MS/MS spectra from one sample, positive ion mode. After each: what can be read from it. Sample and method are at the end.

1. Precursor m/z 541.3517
{"ms2": [[137.0961,58,"C9H13O+"],[121.1013,54,"C9H13+"],[119.0857,66,"C9H11+"],[109.0651,58,"C7H9O+"],[107.0859,100,"C8H11+"],[95.0860,96,"C7H11+"],[95.0496,63,"C6H7O+"],[93.0703,76,"C7H9+"],[83.0497,82,"C5H7O+"],[81.0705,62,"C6H9+"]]}
ID: Composition C33H49O6+; not identified further. (p = 0.98). Retention time: 12.5 min.

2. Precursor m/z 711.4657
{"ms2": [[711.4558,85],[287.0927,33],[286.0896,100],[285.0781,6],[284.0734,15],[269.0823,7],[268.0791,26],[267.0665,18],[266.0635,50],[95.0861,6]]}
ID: No confident match or formula. Retention time: 14.2 min.

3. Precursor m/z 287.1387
{"ms2": [[287.1386,51,"precursor"],[241.1334,100,"C15H17N2O+ (CH2O2 lost)"],[223.1229,34,"C15H15N2+ (CH2O2 + H2O lost)"],[188.0706,14,"C11H10NO2+ (C5H9NO lost)"],[173.0710,5,"C10H9N2O+"],[169.0760,4,"C11H9N2+"],[160.0756,86,"C10H10NO+"],[146.0600,6,"C9H8NO+"],[142.0650,8,"C10H8N+"],[119.0856,4,"C9H11+"]]}
ID: Ion C16H19N2O3+, likely [M+H]+ of C16H18N2O3; structure open. (p = 1.00). Retention time: 11.7 min.
Structure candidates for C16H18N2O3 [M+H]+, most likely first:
  0.15 Cc1cc(C(=O)NC(C(=O)O)C(C)C)nc2ccccc12 (in silico)
  0.85 not listed

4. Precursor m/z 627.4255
{"ms2": [[627.4233,74,"precursor"],[137.0961,73],[121.1013,58,"C9H13+"],[119.0857,43,"C9H11+"],[109.1015,51,"C8H13+"],[107.0858,56,"C8H11+"],[99.0808,65],[95.0860,100,"C7H11+"],[93.0703,53,"C7H9+"],[81.0705,48,"C6H9+"]]}
ID: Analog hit: carbenoxolone | CC1(C(=O)O)CCC2(C)CCC3(C)C(=CC(=O)C4C5(C)CCC(OC(=O)CCC(=O)O)C(C)(C)C5CCC43C)C2C1 | [M+H]+ | delta +56.0626 | +C4H8. Formula C38H58O7, [M+H]+. The formula is firmer than the structure. Retention time: 13.4 min.

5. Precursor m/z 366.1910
{"ms2": [[366.1913,6,"precursor"],[202.1073,100,"C9H16NO4+"],[174.1124,11,"C8H16NO3+"],[165.0910,14,"C10H13O2+"],[156.1019,9,"C8H14NO2+"],[123.0806,52,"C8H11O+"],[123.0443,11,"C7H7O2+"],[95.0860,32,"C7H11+"],[88.0398,75,"C3H6NO2+"],[81.0341,22,"C5H5O+"]]}
ID: Composition C19H28NO6+; not identified further. (p = 0.99). Retention time: 14.4 min.

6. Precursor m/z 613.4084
{"ms2": [[137.0962,51,"C9H13O+"],[123.0806,55,"C8H11O+"],[121.1014,58,"C9H13+"],[119.0858,48,"C9H11+"],[109.1015,81,"C8H13+"],[107.0859,65,"C8H11+"],[99.0809,60],[95.0861,100,"C7H11+"],[93.0704,58,"C7H9+"],[81.0705,48,"C6H9+"]]}
ID: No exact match. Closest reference: carbenoxolone, CC1(C(=O)O)CCC2(C)CCC3(C)C(=CC(=O)C4C5(C)CCC(OC(=O)CCC(=O)O)C(C)(C)C5CCC43C)C2C1 ([M+H]+ 571.3629), shifted by +42.0470 (+C3H6). Formula C37H56O7, [M+H]+. Treat the relationship as a lead only. Retention time: 13.1 min.

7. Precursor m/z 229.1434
{"ms2": [[229.1421,40,"precursor"],[187.1889,8],[173.1175,27,"C9H17O3+ (C3H4O lost)"],[155.1068,11,"C9H15O2+ (C3H6O2 lost)"],[119.0857,11,"C9H11+"],[109.1015,100,"C8H13+"],[95.0861,8,"C7H11+"],[91.0548,7,"C7H7+"],[83.0862,6,"C6H11+"],[81.0705,12,"C6H9+"]]}
ID: Ion C12H21O4+, likely [M+H]+ of C12H20O4; structure open. (p = 0.91). Retention time: 12.8 min.

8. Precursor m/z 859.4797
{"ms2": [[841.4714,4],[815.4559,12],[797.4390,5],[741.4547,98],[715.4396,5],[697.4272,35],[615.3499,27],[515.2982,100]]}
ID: No annotation. Retention time: 13.4 min.

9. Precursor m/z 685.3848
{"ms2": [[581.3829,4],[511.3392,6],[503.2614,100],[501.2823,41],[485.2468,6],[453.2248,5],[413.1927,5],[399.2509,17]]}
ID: Unassigned. Retention time: 12.9 min.

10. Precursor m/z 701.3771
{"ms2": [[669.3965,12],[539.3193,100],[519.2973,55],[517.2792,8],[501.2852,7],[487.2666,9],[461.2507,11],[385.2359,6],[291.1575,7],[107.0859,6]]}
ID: No annotation. Retention time: 11.7 min.

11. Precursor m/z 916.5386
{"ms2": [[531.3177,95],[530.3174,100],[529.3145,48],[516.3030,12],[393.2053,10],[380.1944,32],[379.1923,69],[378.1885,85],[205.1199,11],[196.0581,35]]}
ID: Unassigned. Retention time: 13.4 min.

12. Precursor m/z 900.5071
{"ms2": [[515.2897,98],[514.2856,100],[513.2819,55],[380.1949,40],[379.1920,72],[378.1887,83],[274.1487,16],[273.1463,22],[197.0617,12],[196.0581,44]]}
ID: No annotation. Retention time: 13.7 min.

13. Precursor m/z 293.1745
{"ms2": [[275.2002,44],[151.1117,47,"C10H15O+"],[123.0806,86,"C8H11O+"],[121.1013,67,"C9H13+"],[109.0651,100,"C7H9O+"],[107.0859,72,"C8H11+"],[97.0652,39,"C6H9O+"],[95.0860,41,"C7H11+"],[95.0496,39,"C6H7O+"],[81.0704,62,"C6H9+"]]}
ID: Composition C17H25O4+; not identified further. (p = 0.99). Retention time: 12.2 min.

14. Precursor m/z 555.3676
{"ms2": [[187.1117,65,"C13H15O+"],[163.1116,56,"C11H15O+"],[137.0961,81,"C9H13O+"],[127.0391,64,"C6H7O3+"],[121.0650,58,"C8H9O+"],[119.0857,52,"C9H11+"],[107.0859,62,"C8H11+"],[95.0860,62,"C7H11+"],[93.0703,100,"C7H9+"],[83.0497,70,"C5H7O+"]]}
ID: Composition C34H51O6+; not identified further. (p = 0.96). Retention time: 12.5 min.

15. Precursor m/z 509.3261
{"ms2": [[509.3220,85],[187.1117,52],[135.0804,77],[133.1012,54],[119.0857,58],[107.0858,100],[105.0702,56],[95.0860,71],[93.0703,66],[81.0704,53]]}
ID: No confident match or formula. Retention time: 11.8 min.

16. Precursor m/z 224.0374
{"ms2": [[224.0374,97,"precursor"],[178.0320,61,"C9H8NOS+ (CH2O2 lost)"],[120.0445,100,"C7H6NO+"],[105.0008,6,"C3H5O2S+"],[86.9904,8,"C3H3OS+"]]}
ID: C10H9NO3S, seen as [M+H]+; assigned to Dihydroaeruginoic acid, O=C(O)C1CSC(c2ccccc2O)=N1. (p = 0.93). Retention time: 14.0 min.
Structure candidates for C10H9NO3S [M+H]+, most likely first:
  0.93 Dihydroaeruginoic acid, O=C(O)C1CSC(c2ccccc2O)=N1
  0.07 not listed

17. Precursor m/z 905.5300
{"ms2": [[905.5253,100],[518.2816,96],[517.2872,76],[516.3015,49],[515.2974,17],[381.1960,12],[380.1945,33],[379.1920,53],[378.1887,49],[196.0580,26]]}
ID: Unassigned. Retention time: 13.2 min.

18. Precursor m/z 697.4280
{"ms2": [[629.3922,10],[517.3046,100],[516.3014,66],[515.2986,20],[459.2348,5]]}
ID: Unknown. Retention time: 12.5 min.

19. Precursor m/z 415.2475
{"ms2": [[271.2053,82,"C19H27O+"],[253.1949,49,"C19H25+"],[161.0960,100,"C11H13O+"],[133.1012,67,"C10H13+"],[119.0857,78,"C9H11+"],[107.0859,61,"C8H11+"],[105.0702,52,"C8H9+"],[95.0860,46,"C7H11+"],[95.0496,66,"C6H7O+"],[93.0704,49,"C7H9+"]]}
ID: Composition C25H35O5+; not identified further. (p = 0.98). Retention time: 11.6 min.

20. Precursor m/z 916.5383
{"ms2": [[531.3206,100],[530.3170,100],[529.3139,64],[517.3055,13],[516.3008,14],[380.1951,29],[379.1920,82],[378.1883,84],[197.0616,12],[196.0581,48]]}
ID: Not annotated. Retention time: 13.4 min.

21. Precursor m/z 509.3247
{"ms2": [[133.1013,55,"C10H13+"],[121.1013,54,"C9H13+"],[119.0858,60,"C9H11+"],[107.0859,84,"C8H11+"],[105.0702,46,"C8H9+"],[95.0860,78,"C7H11+"],[95.0496,58],[93.0703,100,"C7H9+"],[91.0547,46,"C7H7+"],[81.0704,53,"C6H9+"]]}
ID: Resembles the [M+H]+ spectrum of a known compound (C#CCOC(=O)C1(C)CCC2(C)CCC3(C)C(=C2C1)CC(=O)C1C2(C)CCC(OC(C)=O)C(C)(C)C2CCC13C, m/z 551.3731); the precursor differs by -C3H6. Likely C32H44O5, observed as [M+H]+. Treat the relationship as a lead only. Retention time: 12.4 min.

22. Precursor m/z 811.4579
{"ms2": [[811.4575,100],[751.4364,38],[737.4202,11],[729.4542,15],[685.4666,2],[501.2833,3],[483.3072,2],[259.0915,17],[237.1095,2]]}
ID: Not annotated. Retention time: 13.2 min.

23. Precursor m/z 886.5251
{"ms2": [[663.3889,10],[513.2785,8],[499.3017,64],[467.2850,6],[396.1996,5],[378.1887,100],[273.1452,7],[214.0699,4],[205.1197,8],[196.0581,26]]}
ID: No annotation. Retention time: 13.2 min.

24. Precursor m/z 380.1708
{"ms2": [[334.2010,38],[316.1906,16],[234.1124,17,"C13H16NO3+"],[202.1075,91,"C9H16NO4+"],[151.0755,20,"C9H11O2+"],[138.0188,31,"C6H4NO3+"],[123.0806,32,"C8H11O+"],[95.0861,38,"C7H11+"],[88.0399,100,"C3H6NO2+"],[81.0342,26,"C5H5O+"]]}
ID: Ion C19H26NO7+, likely [M+H]+ of C19H25NO7; structure open. (p = 0.92). Retention time: 14.1 min.

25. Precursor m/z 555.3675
{"ms2": [[135.0805,100,"C9H11O+"],[121.1014,30,"C9H13+"],[119.0857,34,"C9H11+"],[109.1015,42,"C8H13+"],[109.0651,38,"C7H9O+"],[107.0859,86,"C8H11+"],[105.0703,29,"C8H9+"],[95.0860,46,"C7H11+"],[93.0704,31,"C7H9+"],[81.0705,32,"C6H9+"]]}
ID: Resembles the [M+H-2H2O]+ spectrum of Cucurbitacin IIb (CC(C)(O)CCC(=O)C(C)(O)C1C(O)CC2(C)C3CC=C4C(CC(O)C(O)C4(C)C)C3(C)C(=O)CC12C, m/z 485.3262); the precursor differs by +C4H6O. Ion formula C34H51O6+. The formula is firmer than the structure. Retention time: 11.5 min.

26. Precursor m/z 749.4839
{"ms2": [[247.1689,18,"C16H23O2+"],[153.0911,30,"C9H13O2+"],[149.0963,71,"C10H13O+"],[135.0804,23,"C9H11O+"],[125.0963,100,"C8H13O+"],[123.0807,36,"C8H11O+"],[109.1015,19,"C8H13+"],[109.0652,16,"C7H9O+"],[107.0859,67,"C8H11+"],[95.0860,21,"C7H11+"]]}
ID: Composition C42H69O11+; not identified further. (p = 0.96). Retention time: 13.3 min.

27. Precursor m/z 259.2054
{"ms2": [[259.2058,65,"precursor"],[241.1950,63,"C18H25+ (H2O lost)"],[185.1325,34,"C14H17+ (C4H10O lost)"],[173.1325,51,"C13H17+ (C5H10O lost)"],[161.1324,74,"C12H17+ (C6H10O lost)"],[147.1168,47,"C11H15+"],[143.0855,52,"C11H11+"],[131.0856,33,"C10H11+"],[117.0701,31,"C9H9+"],[105.0703,100,"C8H9+"]]}
ID: Composition C18H27O+; not identified further. Class: Fatty Acyls. (p = 1.00). Retention time: 12.5 min.

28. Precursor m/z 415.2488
{"ms2": [[161.0961,100,"C11H13O+"],[133.1012,64,"C10H13+"],[119.0857,64,"C9H11+"],[109.1015,52,"C8H13+"],[109.0651,56,"C7H9O+"],[107.0859,64,"C8H11+"],[105.0703,60,"C8H9+"],[95.0860,50,"C7H11+"],[95.0496,61,"C6H7O+"],[93.0703,51,"C7H9+"]]}
ID: Composition C25H35O5+; not identified further. (p = 0.98). Retention time: 13.2 min.

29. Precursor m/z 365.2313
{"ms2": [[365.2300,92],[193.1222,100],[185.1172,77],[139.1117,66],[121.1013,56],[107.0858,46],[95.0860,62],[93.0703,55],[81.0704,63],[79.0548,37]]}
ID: Unassigned. Retention time: 11.5 min.

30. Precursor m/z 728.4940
{"ms2": [[728.4894,33,"precursor"],[643.4200,76,"C38H59O8+ (CH11NO3 lost)"],[447.3098,38],[167.1067,39,"C10H15O2+"],[153.0911,56,"C9H13O2+"],[149.0962,76,"C10H13O+"],[125.0963,100,"C8H13O+"],[123.0807,53,"C8H11O+"],[109.1015,33,"C8H13+"],[107.0859,89,"C8H11+"]]}
ID: Ion C39H70NO11+, likely [M+NH4]+ of C39H66O11; structure open. (p = 0.99). Retention time: 14.5 min.
Structure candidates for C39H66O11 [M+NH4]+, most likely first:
  0.05 O-Demethylabierixin, CC(=CC(C)C(=O)O)CCC(O)CC1CC(O)C(C)C2(O1)OC(C)(C1CCC(C)(C3OC(C4OC(O)(CO)C(C)CC4C)CC3C)O1)CC2C
  0.04 C=CCOC(=O)C(C)C(OC)C(C)C1OC2(CCC(C)(C3CCC(CC)(C4OC(C5OC(O)(CO)C(C)CC5C)CC4C)O3)O2)CC(O)C1C
  0.03 CC1CC(C)C(O)(CO)OC1C1CC(C)C(C2(C)CCC(C3(C)CC(C)C4(OC(CC5CCC(C)C(C(C)C(=O)O)O5)CC(O)C4C)O3)O2)O1 (in silico)
  0.88 not listed

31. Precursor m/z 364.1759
{"ms2": [[328.1539,13],[250.0707,13,"C12H12NO5+"],[248.1280,73,"C14H18NO3+"],[230.1175,19,"C14H16NO2+"],[222.0760,28,"C11H12NO4+"],[204.0654,13,"C11H10NO3+"],[180.0656,12,"C9H10NO3+"],[170.0447,100,"C7H8NO4+"],[152.0341,17,"C7H6NO3+"],[138.0550,10,"C7H8NO2+"]]}
ID: Ion C19H26NO6+, likely [M+H]+ of C19H25NO6; structure open. (p = 0.96). Retention time: 14.0 min.

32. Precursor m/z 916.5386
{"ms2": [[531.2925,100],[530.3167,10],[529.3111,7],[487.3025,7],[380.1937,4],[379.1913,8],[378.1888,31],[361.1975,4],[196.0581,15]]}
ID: Unassigned. Retention time: 13.4 min.

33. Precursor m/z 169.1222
{"ms2": [[169.1223,100,"precursor"],[127.0755,12,"C7H11O2+ (C3H6 lost)"],[123.0806,12,"C8H11O+ (C2H6O lost)"],[113.0600,34,"C6H9O2+ (C4H8 lost)"],[109.1015,13,"C8H13+ (C2H4O2 lost)"],[109.0651,15,"C7H9O+ (C3H8O lost)"],[99.0445,20,"C5H7O2+ (C5H10 lost)"],[95.0860,20,"C7H11+ (C3H6O2 lost)"],[81.0705,34,"C6H9+ (C4H8O2 lost)"],[71.0135,70,"C3H3O2+ (C7H14 lost)"]]}
ID: Ion C10H17O2+, likely [M+H]+ of C10H16O2; structure open. (p = 0.98). Retention time: 12.8 min.

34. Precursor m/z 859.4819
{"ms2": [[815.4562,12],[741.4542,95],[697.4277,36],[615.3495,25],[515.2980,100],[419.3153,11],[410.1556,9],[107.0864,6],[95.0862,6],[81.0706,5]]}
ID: No annotation. Retention time: 13.4 min.

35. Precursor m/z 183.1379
{"ms2": [[183.1380,100,"precursor"],[127.0755,12,"C7H11O2+ (C4H8 lost)"],[113.0600,28,"C6H9O2+ (C5H10 lost)"],[99.0445,15,"C5H7O2+ (C6H12 lost)"],[95.0860,14,"C7H11+ (C4H8O2 lost)"],[81.0705,20,"C6H9+"],[81.0341,6,"C5H5O+"],[79.0548,5,"C6H7+"],[71.0498,5,"C4H7O+"],[71.0134,62,"C3H3O2+"]]}
ID: Ion C11H19O2+, likely [M+H]+ of C11H18O2; structure open. (p = 0.97). Retention time: 12.9 min.
Structure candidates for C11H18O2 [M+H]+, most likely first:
  0.14 2-hexyl-2,3-dihydropyran-4-one, CCCCCCC1CC(=O)C=CO1
  0.86 not listed

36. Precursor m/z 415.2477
{"ms2": [[161.0960,100,"C11H13O+"],[145.1011,50,"C11H13+"],[133.1012,70,"C10H13+"],[109.1015,52,"C8H13+"],[109.0651,63,"C7H9O+"],[107.0859,69,"C8H11+"],[105.0702,63,"C8H9+"],[95.0859,48,"C7H11+"],[95.0496,70,"C6H7O+"],[93.0703,56,"C7H9+"]]}
ID: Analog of Atranone B (COC1=C(C(C)C)C2CC=C(C)C3OC(C)(O)C4C(=O)OC(=C(C)CCC2(C)OC1=O)C34); mass difference -31.9898, -O2. That gives C25H34O5 ([M+H]+). Treat the relationship as a lead only. Retention time: 12.1 min.

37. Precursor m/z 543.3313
{"ms2": [[251.1277,29,"C14H19O4+"],[163.1117,26,"C11H15O+"],[153.0546,100,"C8H9O3+"],[119.0858,36,"C9H11+"],[109.1015,26,"C8H13+"],[109.0651,39,"C7H9O+"],[107.0859,37,"C8H11+"],[95.0860,31,"C7H11+"],[93.0704,29,"C7H9+"],[83.0497,27,"C5H7O+"]]}
ID: Composition C32H47O7+; not identified further. (p = 0.99). Retention time: 12.8 min.

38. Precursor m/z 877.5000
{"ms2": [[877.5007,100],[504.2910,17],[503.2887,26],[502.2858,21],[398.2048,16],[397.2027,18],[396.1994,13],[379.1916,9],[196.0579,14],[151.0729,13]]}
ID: Unknown. Retention time: 12.2 min.

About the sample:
Species: Streptomyces scabies
MS platform: Q Exactive
Study design: Streptomyces species, including clavulanic acid producers, were grown on solid media and extracted with methanol (M) or PBS. Extracts were compared by untargeted LC-MS/MS to link metabolites to biosynthetic gene clusters. Runs include overexpression and knockout strains versus wild type, several media, environmental samples, media controls and blanks.
Run details: genotype: wild type; medium: OBA; extract: methanol
Title: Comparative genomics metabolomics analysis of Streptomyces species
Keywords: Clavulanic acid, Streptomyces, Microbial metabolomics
